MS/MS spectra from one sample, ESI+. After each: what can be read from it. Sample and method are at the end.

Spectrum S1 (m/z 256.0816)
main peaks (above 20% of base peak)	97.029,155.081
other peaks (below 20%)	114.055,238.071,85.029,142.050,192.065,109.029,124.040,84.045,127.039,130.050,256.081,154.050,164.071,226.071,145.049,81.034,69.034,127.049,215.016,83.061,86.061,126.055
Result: The ion is C11H14NO6+. Likely class: Carboxylic acids and derivatives. Estimated probability 0.99. It comes off at 19 s.
Peaks:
256.081 = C11H14NO6+ precursor
238.071 = C11H12NO5+ (H2O lost)
226.071 = C10H12NO5+ (CH2O lost)
192.065 = C10H10NO3+ (CH2O2 + H2O lost)
164.071 = C9H10NO2+ (C2H4O4 lost)
154.050 = C7H8NO3+
145.049 = C6H9O4+
142.050 = C6H8NO3+
130.050 = C5H8NO3+
127.039 = C6H7O3+
124.040 = C6H6NO2+
114.055 = C5H8NO2+
109.029 = C6H5O2+
97.029 = C5H5O2+
85.029 = C4H5O2+
84.045 = C4H6NO+
81.034 = C5H5O+
69.034 = C4H5O+

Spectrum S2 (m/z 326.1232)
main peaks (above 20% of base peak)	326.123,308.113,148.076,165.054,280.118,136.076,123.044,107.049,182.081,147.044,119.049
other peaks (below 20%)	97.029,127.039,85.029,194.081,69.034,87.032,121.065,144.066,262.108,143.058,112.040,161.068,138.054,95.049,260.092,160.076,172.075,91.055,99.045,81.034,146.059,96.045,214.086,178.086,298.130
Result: The ion is C15H20NO7+. Likely class: Carboxylic acids and derivatives. Estimated probability 1.00. It comes off at 19 s.
Peaks:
326.123 = C15H20NO7+ precursor
308.113 = C15H18NO6+ (H2O lost)
298.130 = C14H20NO6+ (CO lost)
280.118 = C14H18NO5+ (CH2O2 lost)
262.108 = C14H16NO4+ (CH2O2 + H2O lost)
260.092 = C14H14NO4+ (CH6O3 lost)
214.086 = C13H12NO2+
194.081 = C10H12NO3+
182.081 = C9H12NO3+
172.075 = C11H10NO+
165.054 = C9H9O3+
160.076 = C10H10NO+
148.076 = C9H10NO+
147.044 = C9H7O2+
146.059 = C9H8NO+
144.066 = C6H10NO3+
138.054 = C7H8NO2+
136.076 = C8H10NO+
127.039 = C6H7O3+
123.044 = C7H7O2+
121.065 = C8H9O+
119.049 = C8H7O+
112.040 = C5H6NO2+
107.049 = C7H7O+
99.045 = C5H7O2+
97.029 = C5H5O2+
96.045 = C5H6NO+
95.049 = C6H7O+
91.055 = C7H7+
85.029 = C4H5O2+
81.034 = C5H5O+
69.034 = C4H5O+

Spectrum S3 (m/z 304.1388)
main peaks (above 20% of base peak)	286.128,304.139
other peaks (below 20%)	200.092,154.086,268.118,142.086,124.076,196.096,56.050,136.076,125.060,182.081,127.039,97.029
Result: The ion is C13H22NO7+. Estimated probability 0.97. It comes off at 20 s.
Peaks:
304.139 = C13H22NO7+ precursor
286.128 = C13H20NO6+ (H2O lost)
268.118 = C13H18NO5+ (2 H2O lost)
200.092 = C9H14NO4+
154.086 = C8H12NO2+
142.086 = C7H12NO2+
124.076 = C7H10NO+

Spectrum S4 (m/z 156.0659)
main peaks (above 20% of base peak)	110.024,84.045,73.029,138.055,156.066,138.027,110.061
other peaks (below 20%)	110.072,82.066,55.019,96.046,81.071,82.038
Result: C7H10NO3+; most likely C7H9NO3 as [M+H]+. No structure assigned. Estimated probability 0.86. It comes off at 34 s.
Peaks:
156.066 = C7H10NO3+ precursor
138.055 = C7H8NO2+ (H2O lost)
110.061 = C6H8NO+ (CH2O2 lost)
110.024 = C5H4NO2+ (C2H6O lost)
84.045 = C4H6NO+ (C3H4O2 lost)
73.029 = C3H5O2+ (C4H5NO lost)

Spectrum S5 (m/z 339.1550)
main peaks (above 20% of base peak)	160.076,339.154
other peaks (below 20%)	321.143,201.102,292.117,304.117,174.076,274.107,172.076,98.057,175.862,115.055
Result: C16H23N2O6+; most likely C16H22N2O6 as [M+H]+. No structure assigned. Estimated probability 0.99. It comes off at 25 s.
Peaks:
339.154 = C16H23N2O6+ precursor
304.117 = C16H18NO5+ (H2O + NH3 lost)
292.117 = C15H18NO5+ (CH5NO lost)
201.102 = C12H13N2O+
160.076 = C10H10NO+
Candidates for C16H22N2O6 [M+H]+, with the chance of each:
Oc1ccc2[nH]cc(CCNCC3(O)OCC(O)C(O)C3O)c2c1, p=0.11
OCC1OC(O)C(NCCc2c[nH]c3ccc(O)cc23)C(O)C1O (in silico), p=0.04
OCC1OC(NCCc2c[nH]c3ccc(O)cc23)C(O)C(O)C1O (in silico), p=0.04
something else, p=0.81

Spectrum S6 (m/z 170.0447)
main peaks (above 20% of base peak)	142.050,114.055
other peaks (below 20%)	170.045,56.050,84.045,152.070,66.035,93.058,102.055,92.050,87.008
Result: The ion is C7H8NO4+. Estimated probability 1.00. It comes off at 21 s.
Peaks:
170.045 = C7H8NO4+ precursor
142.050 = C6H8NO3+ (CO lost)
114.055 = C5H8NO2+ (C2O2 lost)
84.045 = C4H6NO+ (C3H2O3 lost)
56.050 = C3H6N+

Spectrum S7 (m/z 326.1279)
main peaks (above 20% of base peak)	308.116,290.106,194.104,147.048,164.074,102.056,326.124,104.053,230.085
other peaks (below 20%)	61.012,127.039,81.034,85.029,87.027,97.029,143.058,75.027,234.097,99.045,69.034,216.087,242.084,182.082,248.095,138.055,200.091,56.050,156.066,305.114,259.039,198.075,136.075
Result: C12H24NO7S+; most likely C12H23NO7S as [M+H]+. No structure assigned. Estimated probability 0.97. It comes off at 32 s.
Peaks:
326.124 = C12H24NO7S+ precursor
308.116 = C12H22NO6S+ (H2O lost)
290.106 = C12H20NO5S+ (2 H2O lost)
248.095 = C10H18NO4S+ (C2H6O3 lost)
242.084 = C11H16NO3S+ (CH8O4 lost)
234.097 = C9H16NO6+ (C3H8OS lost)
230.085 = C10H16NO3S+ (C2H8O4 lost)
216.087 = C9H14NO5+
200.091 = C9H14NO4+
182.082 = C9H12NO3+
164.074 = C6H14NO2S+
156.066 = C7H10NO3+
147.048 = C6H11O2S+
138.055 = C7H8NO2+
136.075 = C8H10NO+
127.039 = C6H7O3+
104.053 = C4H10NS+
102.056 = C4H8NO2+
99.045 = C5H7O2+
97.029 = C5H5O2+
87.027 = C4H7S+
85.029 = C4H5O2+
81.034 = C5H5O+
75.027 = C3H7S+
69.034 = C4H5O+
61.012 = C2H5S+
56.050 = C3H6N+
Candidates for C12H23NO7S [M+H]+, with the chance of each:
COC(=O)C(CCSC)NCC(=O)C(O)C(O)C(O)CO (in silico), p=0.16
something else, p=0.84

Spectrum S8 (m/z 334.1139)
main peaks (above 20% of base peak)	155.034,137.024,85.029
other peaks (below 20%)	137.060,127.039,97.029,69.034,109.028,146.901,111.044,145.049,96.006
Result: C13H20NO9+; most likely C13H16O9 as [M+NH4]+. No structure assigned. Estimated probability 0.98. It comes off at 30 s.
Peaks:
155.034 = C7H7O4+
137.060 = C8H9O2+
137.024 = C7H5O3+
127.039 = C6H7O3+
97.029 = C5H5O2+
85.029 = C4H5O2+
69.034 = C4H5O+
Candidates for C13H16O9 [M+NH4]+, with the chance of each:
2,3-dihydroxybenzoic acid 3-O-glucoside, O=C(O)c1cccc(OC2OC(CO)C(O)C(O)C2O)c1O, p=0.04
2,5-dihydroxybenzoic acid 2-O-glucoside, O=C(O)c1cc(O)ccc1OC1OC(CO)C(O)C(O)C1O, p=0.03
gentisic acid 5-O-beta-glucoside, O=C(O)c1cc(OC2OC(CO)C(O)C(O)C2O)ccc1O, p=0.03
something else, p=0.90

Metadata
Source: Solanum tuberosum
Instrument: Orbitrap
Sample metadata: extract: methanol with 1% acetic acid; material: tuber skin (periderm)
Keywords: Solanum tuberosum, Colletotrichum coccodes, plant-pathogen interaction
